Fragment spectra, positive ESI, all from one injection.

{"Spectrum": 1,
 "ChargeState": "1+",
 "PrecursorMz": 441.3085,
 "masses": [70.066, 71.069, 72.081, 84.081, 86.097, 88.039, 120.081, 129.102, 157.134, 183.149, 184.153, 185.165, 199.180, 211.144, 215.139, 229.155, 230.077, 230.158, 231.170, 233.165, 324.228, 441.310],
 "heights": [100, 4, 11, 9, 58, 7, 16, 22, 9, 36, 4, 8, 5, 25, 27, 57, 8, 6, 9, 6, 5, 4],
 "label": ["C4H8N+", "", "C4H10N+", "C5H10N+", "C5H12N+", "", "", "C6H13N2O+", "", "C10H19N2O+", "", "C10H21N2O+", "", "C11H19N2O2+", "C10H19N2O3+", "C11H21N2O3+", "", "", "C11H23N2O3+", "", "", "C22H41N4O5+ (precursor)"]}
Assignment: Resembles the [M+H]+ spectrum of diprotin A (CCC(C)C(N)C(=O)N1CCCC1C(=O)NC(C(=O)O)C(C)CC, m/z 342.2387); the precursor differs by +C5H9NO. (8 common, 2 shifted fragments) So [M+H]+ of C22H40N4O5. The scaffold is a hypothesis. RT 2.5 min.

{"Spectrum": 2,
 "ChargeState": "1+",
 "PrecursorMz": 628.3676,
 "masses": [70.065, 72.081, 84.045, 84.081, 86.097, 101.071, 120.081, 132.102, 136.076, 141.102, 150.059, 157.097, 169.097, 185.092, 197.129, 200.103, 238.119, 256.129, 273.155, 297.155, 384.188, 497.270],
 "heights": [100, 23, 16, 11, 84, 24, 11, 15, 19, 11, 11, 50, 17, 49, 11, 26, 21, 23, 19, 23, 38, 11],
 "label": ["C4H8N+", "C4H10N+", "C4H6NO+", "C5H10N+", "C5H12N+", "C4H9N2O+", "C8H10N+", "C6H14NO2+", "C8H10NO+", "C7H13N2O+", "", "C7H13N2O2+", "C8H13N2O2+", "C8H13N2O3+", "C10H17N2O2+", "C8H14N3O3+", "C11H16N3O3+", "C11H18N3O4+", "", "", "C16H26N5O6+", "C22H37N6O7+"]}
Assignment: Likely formula C28H49N7O9 ([M+H]+, ion C28H50N7O9+). Class: Polypeptides. RT 2.4 min.

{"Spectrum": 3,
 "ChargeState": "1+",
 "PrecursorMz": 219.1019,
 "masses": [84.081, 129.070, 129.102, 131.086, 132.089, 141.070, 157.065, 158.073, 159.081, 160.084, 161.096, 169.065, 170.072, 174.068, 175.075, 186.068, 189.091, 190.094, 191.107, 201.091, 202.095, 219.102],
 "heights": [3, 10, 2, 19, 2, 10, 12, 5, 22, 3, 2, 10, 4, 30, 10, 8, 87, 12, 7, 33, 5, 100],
 "label": ["", "C10H9+", "", "C10H11+", "", "C11H9+", "C11H9O+", "", "C11H11O+", "", "", "C12H9O+", "", "C11H10O2+•", "C11H11O2+", "", "C12H13O2+", "", "C12H15O2+", "C13H13O2+", "", "C13H15O3+ (precursor)"]}
Assignment: Ion formula C13H15O3+; adduct and structure open. RT 2.6 min.

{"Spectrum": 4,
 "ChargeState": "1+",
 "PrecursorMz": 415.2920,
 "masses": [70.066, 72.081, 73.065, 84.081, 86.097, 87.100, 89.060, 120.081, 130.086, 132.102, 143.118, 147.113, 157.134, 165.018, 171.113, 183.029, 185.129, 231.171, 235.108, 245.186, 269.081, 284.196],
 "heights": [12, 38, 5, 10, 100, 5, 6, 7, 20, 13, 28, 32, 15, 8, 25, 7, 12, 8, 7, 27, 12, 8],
 "label": ["C4H8N+", "C4H10N+", "C4H9O+", "C5H10N+", "C5H12N+", "", "", "C8H10N+", "C6H12NO2+", "C6H14NO2+", "C7H15N2O+", "C6H15N2O2+", "C8H17N2O+", "C8H5O4+", "C8H15N2O2+", "C8H7O5+", "C9H17N2O2+", "C11H23N2O3+", "", "C12H25N2O3+", "", "C14H26N3O3+"]}
Assignment: Likely formula C20H38N4O5 ([M+H]+, ion C20H39N4O5+). RT 2.6 min.

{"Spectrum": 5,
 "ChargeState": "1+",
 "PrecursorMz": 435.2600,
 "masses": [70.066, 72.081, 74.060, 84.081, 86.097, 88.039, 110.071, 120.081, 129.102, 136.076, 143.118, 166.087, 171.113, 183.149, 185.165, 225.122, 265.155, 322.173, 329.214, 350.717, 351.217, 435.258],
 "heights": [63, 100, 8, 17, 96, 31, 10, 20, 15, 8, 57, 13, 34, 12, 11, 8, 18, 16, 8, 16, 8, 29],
 "label": ["C4H8N+", "C4H10N+", "C3H8NO+", "C5H10N+", "C5H12N+", "C3H6NO2+", "C5H8N3+", "C8H10N+", "C6H13N2O+", "C8H10NO+", "C7H15N2O+", "C9H12NO2+", "C8H15N2O2+", "C10H19N2O+", "C10H21N2O+", "", "C14H21N2O3+", "", "", "", "", "C22H35N4O5+ (precursor)"]}
Assignment: Likely formula C22H34N4O5 ([M+H]+, ion C22H35N4O5+). Class: Polypeptides. RT 2.5 min.

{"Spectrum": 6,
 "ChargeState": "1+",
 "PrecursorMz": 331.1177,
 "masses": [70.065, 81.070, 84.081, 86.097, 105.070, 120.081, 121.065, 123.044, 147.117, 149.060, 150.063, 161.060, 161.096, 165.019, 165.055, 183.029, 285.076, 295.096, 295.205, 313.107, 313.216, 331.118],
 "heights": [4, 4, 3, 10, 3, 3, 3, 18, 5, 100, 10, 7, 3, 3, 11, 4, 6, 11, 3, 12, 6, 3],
 "label": ["", "C6H9+", "", "", "", "", "", "C7H7O2+", "C11H15+", "C9H9O2+", "", "C10H9O2+", "", "", "C9H9O3+", "", "C16H13O5+", "C18H15O4+", "", "C18H17O5+", "", "C18H19O6+ (precursor)"]}
Assignment: Likely formula C18H18O6 ([M+H]+, ion C18H19O6+). Class: Furanoid lignans. RT 2.5 min.
Candidates for C18H18O6 [M+H]+, with the chance of each: 3,4-bis[(3,4-dihydroxyphenyl)methyl]oxolan-2-one, O=C1OCC(Cc2ccc(O)c(O)c2)C1Cc1ccc(O)c(O)c1: 0.13 | O=C1OCC(Cc2cc(O)cc(O)c2)C1Cc1cc(O)cc(O)c1 (in silico): 0.06 | something else: 0.81

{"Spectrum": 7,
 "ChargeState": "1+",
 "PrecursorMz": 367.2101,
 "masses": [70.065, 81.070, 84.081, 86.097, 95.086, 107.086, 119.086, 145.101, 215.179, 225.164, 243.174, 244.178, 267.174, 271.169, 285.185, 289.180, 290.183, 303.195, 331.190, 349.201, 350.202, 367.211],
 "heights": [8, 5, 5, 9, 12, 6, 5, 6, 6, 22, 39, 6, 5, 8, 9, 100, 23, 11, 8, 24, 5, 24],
 "label": ["", "C6H9+", "", "", "C7H11+", "C8H11+", "C9H11+", "C11H13+", "C16H23+", "C17H21+", "C17H23O+", "", "C19H23O+", "C18H23O2+", "C19H25O2+", "C18H25O3+", "", "C19H27O3+", "C20H27O4+", "C20H29O5+", "", "C20H31O6+ (precursor)"]}
Assignment: Likely formula C20H30O6 ([M+H]+, ion C20H31O6+). RT 2.7 min.

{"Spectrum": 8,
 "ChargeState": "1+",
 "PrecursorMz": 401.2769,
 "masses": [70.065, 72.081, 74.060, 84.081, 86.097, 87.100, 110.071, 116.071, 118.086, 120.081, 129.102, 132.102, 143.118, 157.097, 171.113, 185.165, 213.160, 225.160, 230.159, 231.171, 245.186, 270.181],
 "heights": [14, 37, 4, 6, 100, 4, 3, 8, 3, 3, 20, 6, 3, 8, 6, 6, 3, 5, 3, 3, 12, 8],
 "label": ["C4H8N+", "C4H10N+", "", "C5H10N+", "C5H12N+", "", "", "C5H10NO2+", "", "", "C6H13N2O+", "C6H14NO2+", "", "C7H13N2O2+", "C8H15N2O2+", "C10H21N2O+", "", "C12H21N2O2+", "", "", "C12H25N2O3+", "C13H24N3O3+"]}
Assignment: Likely formula C19H36N4O5 ([M+H]+, ion C19H37N4O5+). Class: Polypeptides. RT 2.5 min.

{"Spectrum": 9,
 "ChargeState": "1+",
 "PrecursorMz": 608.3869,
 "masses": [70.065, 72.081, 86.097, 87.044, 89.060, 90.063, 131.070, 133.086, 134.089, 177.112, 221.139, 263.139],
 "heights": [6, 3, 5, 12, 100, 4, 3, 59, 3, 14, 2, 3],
 "label": ["", "", "", "C4H7O2+", "C4H9O2+", "", "", "C6H13O3+", "", "C8H17O4+", "", ""]}
Assignment: Ion formula C26H58NO14+; adduct and structure open. Class: Organooxygen compounds. RT 2.5 min.

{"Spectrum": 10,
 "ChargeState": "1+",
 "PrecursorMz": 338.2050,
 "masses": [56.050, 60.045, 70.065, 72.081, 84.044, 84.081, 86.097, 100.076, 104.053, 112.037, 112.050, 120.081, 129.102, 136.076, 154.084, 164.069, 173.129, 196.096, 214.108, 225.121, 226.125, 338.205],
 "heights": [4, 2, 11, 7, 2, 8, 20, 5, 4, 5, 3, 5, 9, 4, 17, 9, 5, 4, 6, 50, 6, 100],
 "label": ["C3H6N+", "C2H6NO+", "C4H8N+", "C4H10N+", "C4H6NO+", "C5H10N+", "C5H12N+", "C5H10NO+", "", "C3H7NNaO2+", "C4H6N3O+", "C8H10N+", "C6H13N2O+", "C8H10NO+", "C6H13NNaO2+", "C7H11NNaO2+", "C8H17N2O2+", "C10H14NO3+", "C10H16NO4+", "C9H18N2NaO3+", "", "C15H29N3NaO4+ (precursor)"]}
Assignment: Likely formula C15H29N3O4 ([M+Na]+, ion C15H29N3NaO4+). RT 2.2 min.

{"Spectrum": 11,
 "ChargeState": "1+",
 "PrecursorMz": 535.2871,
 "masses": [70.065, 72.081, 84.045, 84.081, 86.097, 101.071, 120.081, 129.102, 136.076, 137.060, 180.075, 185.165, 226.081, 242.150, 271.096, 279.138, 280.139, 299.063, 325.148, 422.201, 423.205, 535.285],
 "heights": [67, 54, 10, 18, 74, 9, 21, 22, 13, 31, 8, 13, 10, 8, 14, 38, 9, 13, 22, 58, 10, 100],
 "label": ["C4H8N+", "C4H10N+", "C4H6NO+", "C5H10N+", "C5H12N+", "C4H9N2O+", "C8H10N+", "C6H13N2O+", "C8H10NO+", "C8H9O2+", "C6H11N3NaO2+", "C10H21N2O+", "C7H13N3NaO4+", "C11H20N3O3+", "", "", "", "C10H11N4O7+", "", "C17H29N5NaO6+", "", "C23H40N6NaO7+ (precursor)"]}
Assignment: Ion formula C23H40N6NaO7+; adduct and structure open. Another ion of the same compound would help confirm this. RT 2.2 min.

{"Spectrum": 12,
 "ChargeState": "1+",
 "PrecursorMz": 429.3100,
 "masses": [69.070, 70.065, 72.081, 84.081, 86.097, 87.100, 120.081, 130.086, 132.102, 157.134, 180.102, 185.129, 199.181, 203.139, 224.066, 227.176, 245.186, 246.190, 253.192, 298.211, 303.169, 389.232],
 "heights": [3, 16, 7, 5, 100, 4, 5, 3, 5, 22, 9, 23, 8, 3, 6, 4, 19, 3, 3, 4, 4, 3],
 "label": ["", "C4H8N+", "C4H10N+", "C5H10N+", "C5H12N+", "", "C8H10N+", "", "C6H14NO2+", "C8H17N2O+", "C10H14NO2+", "C9H17N2O2+", "C11H23N2O+", "", "C9H10N3O4+", "", "C12H25N2O3+", "", "", "", "", ""]}
Assignment: Likely formula C21H40N4O5 ([M+H]+, ion C21H41N4O5+). Class: Polypeptides. RT 2.7 min.

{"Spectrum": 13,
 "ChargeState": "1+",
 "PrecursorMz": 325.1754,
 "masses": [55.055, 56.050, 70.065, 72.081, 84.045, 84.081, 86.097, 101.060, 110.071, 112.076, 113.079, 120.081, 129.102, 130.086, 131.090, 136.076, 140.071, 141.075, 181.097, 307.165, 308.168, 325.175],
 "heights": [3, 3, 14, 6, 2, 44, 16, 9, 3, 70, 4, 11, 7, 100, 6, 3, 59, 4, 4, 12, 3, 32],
 "label": ["", "", "C4H8N+", "C4H10N+", "", "C5H10N+", "C5H12N+", "C5H9O2+", "", "C6H10NO+", "", "C8H10N+", "C6H13N2O+", "C6H12NO2+", "", "", "C7H10NO2+", "", "C9H13N2O2+", "C16H23N2O4+", "", "C16H25N2O5+ (precursor)"]}
Assignment: Tentative composition C16H25N2O5+. RT 2.0 min.

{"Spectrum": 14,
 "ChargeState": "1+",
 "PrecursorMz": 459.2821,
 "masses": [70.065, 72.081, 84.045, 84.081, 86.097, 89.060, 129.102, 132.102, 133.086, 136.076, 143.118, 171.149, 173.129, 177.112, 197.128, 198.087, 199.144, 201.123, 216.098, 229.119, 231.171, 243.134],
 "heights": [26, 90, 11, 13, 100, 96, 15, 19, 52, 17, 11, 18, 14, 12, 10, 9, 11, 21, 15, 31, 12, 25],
 "label": ["C4H8N+", "C4H10N+", "C4H6NO+", "C5H10N+", "C5H12N+", "C4H9O2+", "C6H13N2O+", "C6H14NO2+", "C6H13O3+", "C8H10NO+", "C7H15N2O+", "C9H19N2O+", "C8H17N2O2+", "C8H17O4+", "C10H17N2O2+", "C8H12N3O3+", "C10H19N2O2+", "C9H17N2O3+", "C8H14N3O4+", "C10H17N2O4+", "C11H23N2O3+", "C11H19N2O4+"]}
Assignment: Likely formula C21H38N4O7 ([M+H]+, ion C21H39N4O7+). RT 2.3 min.

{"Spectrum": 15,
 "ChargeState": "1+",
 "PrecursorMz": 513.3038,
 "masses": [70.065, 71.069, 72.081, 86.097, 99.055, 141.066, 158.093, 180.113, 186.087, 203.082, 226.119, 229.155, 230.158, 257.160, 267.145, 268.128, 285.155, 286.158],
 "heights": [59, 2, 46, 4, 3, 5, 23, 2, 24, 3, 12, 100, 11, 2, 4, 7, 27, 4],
 "label": ["C4H8N+", "", "C4H10N+", "", "", "C6H9N2O2+", "C6H12N3O2+", "", "C7H12N3O3+", "", "C10H16N3O3+", "C11H21N2O3+", "", "", "", "C12H18N3O4+", "C12H21N4O4+", ""]}
Assignment: Likely formula C23H40N6O7 ([M+H]+, ion C23H41N6O7+). RT 2.2 min.
Candidates for C23H40N6O7 [M+H]+, with the chance of each: CCC(C)C(NC(=O)C1CCCN1C(=O)C(NC(=O)C(C)NC(=O)C(N)CC(N)=O)C(C)C)C(=O)O (in silico): 0.10 | CC(C)CC(NC(=O)C1CCCN1C(=O)C(NC(=O)C(C)NC(=O)C(N)CC(N)=O)C(C)C)C(=O)O (in silico): 0.04 | something else: 0.86

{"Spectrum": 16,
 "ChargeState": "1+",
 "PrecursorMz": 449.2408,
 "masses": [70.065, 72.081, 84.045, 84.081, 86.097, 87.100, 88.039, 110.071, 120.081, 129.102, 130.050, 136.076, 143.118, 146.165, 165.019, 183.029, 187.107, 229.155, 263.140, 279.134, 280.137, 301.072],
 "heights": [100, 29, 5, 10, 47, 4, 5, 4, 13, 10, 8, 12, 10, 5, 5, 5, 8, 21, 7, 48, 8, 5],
 "label": ["C4H8N+", "C4H10N+", "C4H6NO+", "C5H10N+", "C5H12N+", "", "C3H6NO2+", "C5H8N3+", "C8H10N+", "C6H13N2O+", "C5H8NO3+", "C8H10NO+", "C7H15N2O+", "C7H20N3+", "C8H5O4+", "C8H7O5+", "C8H15N2O3+", "C11H21N2O3+", "C14H19N2O3+", "C14H19N2O4+", "", ""]}
Assignment: Likely formula C22H32N4O6 ([M+H]+, ion C22H33N4O6+). Class: Polypeptides. RT 2.2 min.
Candidates for C22H32N4O6 [M+H]+, with the chance of each: CCC(C)C(NC(=O)CN)C(=O)N1CCCC1C(=O)NC(Cc1ccc(O)cc1)C(=O)O (in silico): 0.09 | CC(C)CC(NC(=O)CN)C(=O)N1CCCC1C(=O)NC(Cc1ccc(O)cc1)C(=O)O (in silico): 0.03 | something else: 0.88

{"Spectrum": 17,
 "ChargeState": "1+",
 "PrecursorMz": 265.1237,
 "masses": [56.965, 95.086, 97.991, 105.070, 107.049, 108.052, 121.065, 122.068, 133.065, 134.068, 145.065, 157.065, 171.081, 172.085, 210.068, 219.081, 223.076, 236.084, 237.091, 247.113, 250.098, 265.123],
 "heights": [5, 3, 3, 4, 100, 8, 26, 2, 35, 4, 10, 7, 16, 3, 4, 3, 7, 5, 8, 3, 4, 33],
 "label": ["", "", "", "", "C7H7O+", "", "C8H9O+", "", "C9H9O+", "", "C10H9O+", "C11H9O+", "C12H11O+", "", "", "", "C15H11O2+", "", "C16H13O2+", "", "", "C18H17O2+ (precursor)"]}
Assignment: Ion formula C18H17O2+; adduct and structure open. RT 2.6 min.
Candidates, with the chance of each: 5,6,11,12-tetrahydrochrysene-2,8-diol, Oc1ccc2c(c1)CCC1=C2CCc2cc(O)ccc21 as [M+H]+: 0.06 | 3'-methyl-2,2'-spirobi[1,3-dihydroindene]-1',5,5'-triol, CC1c2cc(O)ccc2C(O)C12Cc1ccc(O)cc1C2 as [M+H-H2O]+: 0.04 | something else: 0.90

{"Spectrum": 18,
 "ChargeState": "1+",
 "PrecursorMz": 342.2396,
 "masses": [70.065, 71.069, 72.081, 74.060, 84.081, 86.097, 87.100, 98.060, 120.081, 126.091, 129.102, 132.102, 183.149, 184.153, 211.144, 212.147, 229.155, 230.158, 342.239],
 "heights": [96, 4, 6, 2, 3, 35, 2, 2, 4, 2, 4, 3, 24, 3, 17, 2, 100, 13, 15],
 "label": ["C4H8N+", "", "C4H10N+", "", "C5H10N+", "C5H12N+", "", "C5H8NO+", "", "", "C6H13N2O+", "C6H14NO2+", "C10H19N2O+", "", "C11H19N2O2+", "", "C11H21N2O3+", "", "C17H32N3O4+ (precursor)"]}
Assignment: Neutral formula C17H31N3O4 ([M+H]+); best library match diprotin A, SMILES CCC(C)C(N)C(=O)N1CCCC1C(=O)NC(C(=O)O)C(C)CC. Stereochemistry is not determined. Compound class: Carboxylic acids and derivatives. RT 2.3 min.

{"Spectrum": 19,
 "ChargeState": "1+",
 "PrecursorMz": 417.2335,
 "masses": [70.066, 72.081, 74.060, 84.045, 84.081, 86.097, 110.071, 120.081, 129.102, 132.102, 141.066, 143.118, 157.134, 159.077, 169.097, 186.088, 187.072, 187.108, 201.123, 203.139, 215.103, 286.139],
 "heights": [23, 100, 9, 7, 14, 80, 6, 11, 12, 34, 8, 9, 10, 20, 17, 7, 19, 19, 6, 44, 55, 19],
 "label": ["C4H8N+", "C4H10N+", "C3H8NO+", "C4H6NO+", "C5H10N+", "C5H12N+", "C5H8N3+", "C8H10N+", "C6H13N2O+", "C6H14NO2+", "C6H9N2O2+", "C7H15N2O+", "C8H17N2O+", "C6H11N2O3+", "C8H13N2O2+", "C7H12N3O3+", "C7H11N2O4+", "C8H15N2O3+", "C9H17N2O3+", "C9H19N2O3+", "C9H15N2O4+", "C12H20N3O5+"]}
Assignment: Likely formula C18H32N4O7 ([M+H]+, ion C18H33N4O7+). Class: Polypeptides. RT 1.8 min.
Candidates for C18H32N4O7 [M+H]+, with the chance of each: CCC(C)C(NC(=O)C(C)NC(=O)C(CC(=O)O)NC(=O)C(N)C(C)C)C(=O)O (in silico): 0.06 | CC(C)CC(NC(=O)C(C)NC(=O)C(CC(=O)O)NC(=O)C(N)C(C)C)C(=O)O (in silico): 0.06 | something else: 0.88

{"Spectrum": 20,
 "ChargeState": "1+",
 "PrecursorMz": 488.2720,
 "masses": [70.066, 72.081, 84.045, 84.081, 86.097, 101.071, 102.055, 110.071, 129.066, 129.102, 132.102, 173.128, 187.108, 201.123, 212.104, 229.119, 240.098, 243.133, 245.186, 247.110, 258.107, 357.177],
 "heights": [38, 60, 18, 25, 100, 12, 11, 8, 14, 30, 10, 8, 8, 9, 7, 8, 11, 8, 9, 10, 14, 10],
 "label": ["C4H8N+", "C4H10N+", "C4H6NO+", "C5H10N+", "C5H12N+", "C4H9N2O+", "C4H8NO2+", "C5H8N3+", "C5H9N2O2+", "C6H13N2O+", "C6H14NO2+", "C8H17N2O2+", "C8H15N2O3+", "C9H17N2O3+", "C9H14N3O3+", "C10H17N2O4+", "C10H14N3O4+", "", "C12H25N2O3+", "", "C10H16N3O5+", "C15H25N4O6+"]}
Assignment: Likely formula C21H37N5O8 ([M+H]+, ion C21H38N5O8+). RT 1.9 min.

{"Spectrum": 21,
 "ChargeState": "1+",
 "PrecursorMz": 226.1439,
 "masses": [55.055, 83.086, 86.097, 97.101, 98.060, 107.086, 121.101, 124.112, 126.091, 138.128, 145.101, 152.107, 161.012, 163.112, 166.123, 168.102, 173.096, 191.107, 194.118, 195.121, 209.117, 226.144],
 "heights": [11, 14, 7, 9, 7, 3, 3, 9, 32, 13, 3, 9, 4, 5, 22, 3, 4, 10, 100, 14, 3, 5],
 "label": ["C4H7+", "C6H11+", "C5H12N+", "C7H13+", "C5H8NO+", "", "", "C8H14N+", "C7H12NO+", "C9H16N+", "", "C9H14NO+", "", "C11H15O+", "C10H16NO+", "", "", "C12H15O2+", "C11H16NO2+", "", "", "C12H20NO3+ (precursor)"]}
Assignment: Ion formula C12H20NO3+; adduct and structure open. RT 2.3 min.

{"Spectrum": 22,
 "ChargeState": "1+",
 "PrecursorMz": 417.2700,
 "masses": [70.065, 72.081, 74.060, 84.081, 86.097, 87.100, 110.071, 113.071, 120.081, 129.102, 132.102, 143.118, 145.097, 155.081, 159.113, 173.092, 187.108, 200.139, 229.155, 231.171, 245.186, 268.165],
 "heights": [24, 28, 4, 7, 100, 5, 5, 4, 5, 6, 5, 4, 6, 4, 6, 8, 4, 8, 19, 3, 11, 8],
 "label": ["C4H8N+", "C4H10N+", "", "C5H10N+", "C5H12N+", "", "C5H8N3+", "", "C8H10N+", "C6H13N2O+", "C6H14NO2+", "C7H15N2O+", "C6H13N2O2+", "", "C7H15N2O2+", "C7H13N2O3+", "C8H15N2O3+", "C9H18N3O2+", "C11H21N2O3+", "", "C12H25N2O3+", "C13H22N3O3+"]}
Assignment: Likely formula C19H36N4O6 ([M+H]+, ion C19H37N4O6+). Class: Polypeptides. RT 2.3 min.
Candidates for C19H36N4O6 [M+H]+, with the chance of each: CCC(C)C(NC(=O)C(CC(C)C)NC(=O)C(NC(=O)C(C)N)C(C)O)C(=O)O (in silico): 0.07 | CCC(C)C(NC(=O)C(NC(=O)C(C)N)C(C)O)C(=O)NC(CC(C)C)C(=O)O (in silico): 0.04 | CCC(C)C(NC(=O)C(NC(=O)C(NC(=O)C(C)N)C(C)O)C(C)CC)C(=O)O (in silico): 0.03 | something else: 0.86

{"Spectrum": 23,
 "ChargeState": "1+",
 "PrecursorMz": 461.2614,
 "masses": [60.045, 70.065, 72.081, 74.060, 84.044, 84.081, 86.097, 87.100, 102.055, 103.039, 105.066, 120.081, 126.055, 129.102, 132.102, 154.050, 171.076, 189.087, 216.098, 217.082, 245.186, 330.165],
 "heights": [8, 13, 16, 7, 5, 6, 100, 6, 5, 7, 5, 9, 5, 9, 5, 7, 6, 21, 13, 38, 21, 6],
 "label": ["C2H6NO+", "C4H8N+", "C4H10N+", "C3H8NO+", "C4H6NO+", "C5H10N+", "C5H12N+", "", "C4H8NO2+", "C4H7O3+", "C3H9N2O2+", "C8H10N+", "C6H8NO2+", "C6H13N2O+", "C6H14NO2+", "C7H8NO3+", "C7H11N2O3+", "C7H13N2O4+", "C8H14N3O4+", "C8H13N2O5+", "C12H25N2O3+", "C14H24N3O6+"]}
Assignment: Likely formula C20H36N4O8 ([M+H]+, ion C20H37N4O8+). Class: Polypeptides. RT 2.2 min.

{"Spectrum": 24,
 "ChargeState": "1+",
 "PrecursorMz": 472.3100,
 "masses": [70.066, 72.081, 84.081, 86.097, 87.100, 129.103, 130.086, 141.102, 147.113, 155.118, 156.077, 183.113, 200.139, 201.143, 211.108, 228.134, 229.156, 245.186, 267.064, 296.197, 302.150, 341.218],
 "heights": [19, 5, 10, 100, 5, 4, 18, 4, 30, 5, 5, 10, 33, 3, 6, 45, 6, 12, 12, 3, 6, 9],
 "label": ["C4H8N+", "C4H10N+", "C5H10N+", "C5H12N+", "", "", "C6H12NO2+", "", "C6H15N2O2+", "C8H15N2O+", "C6H10N3O2+", "C9H15N2O2+", "C9H18N3O2+", "", "C10H15N2O3+", "C10H18N3O3+", "C11H21N2O3+", "C12H25N2O3+", "", "", "", "C16H29N4O4+"]}
Assignment: Likely formula C22H41N5O6 ([M+H]+, ion C22H42N5O6+). RT 2.8 min.

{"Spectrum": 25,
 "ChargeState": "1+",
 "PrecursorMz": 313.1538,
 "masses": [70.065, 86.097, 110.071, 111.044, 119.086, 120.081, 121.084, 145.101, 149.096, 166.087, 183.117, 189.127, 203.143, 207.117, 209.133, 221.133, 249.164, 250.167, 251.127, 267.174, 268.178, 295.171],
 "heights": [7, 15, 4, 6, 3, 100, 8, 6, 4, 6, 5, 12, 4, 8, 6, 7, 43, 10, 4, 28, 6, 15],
 "label": ["C4H8N+", "C5H12N+", "", "C6H7O2+", "", "C8H10N+", "", "C11H13+", "", "C9H12NO2+", "C14H15+", "C13H17O+", "", "C16H15+", "C16H17+", "C17H17+", "", "", "", "", "", ""]}
Assignment: Phe-Phe, NC(Cc1ccccc1)C(=O)NC(Cc1ccccc1)C(=O)O or a close isomer (C18H20N2O3, [M+H]+). RT 2.4 min.
Candidates for C18H20N2O3 [M+H]+, with the chance of each: Phe-Phe, NC(Cc1ccccc1)C(=O)NC(Cc1ccccc1)C(=O)O: 0.97 | something else: 0.03

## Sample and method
Sample origin: Rattus norvegicus
Mass spectrometer: Q Exactive
Material: feces
Data set: ONR RatStudy
Keywords: Sleep Deprivation
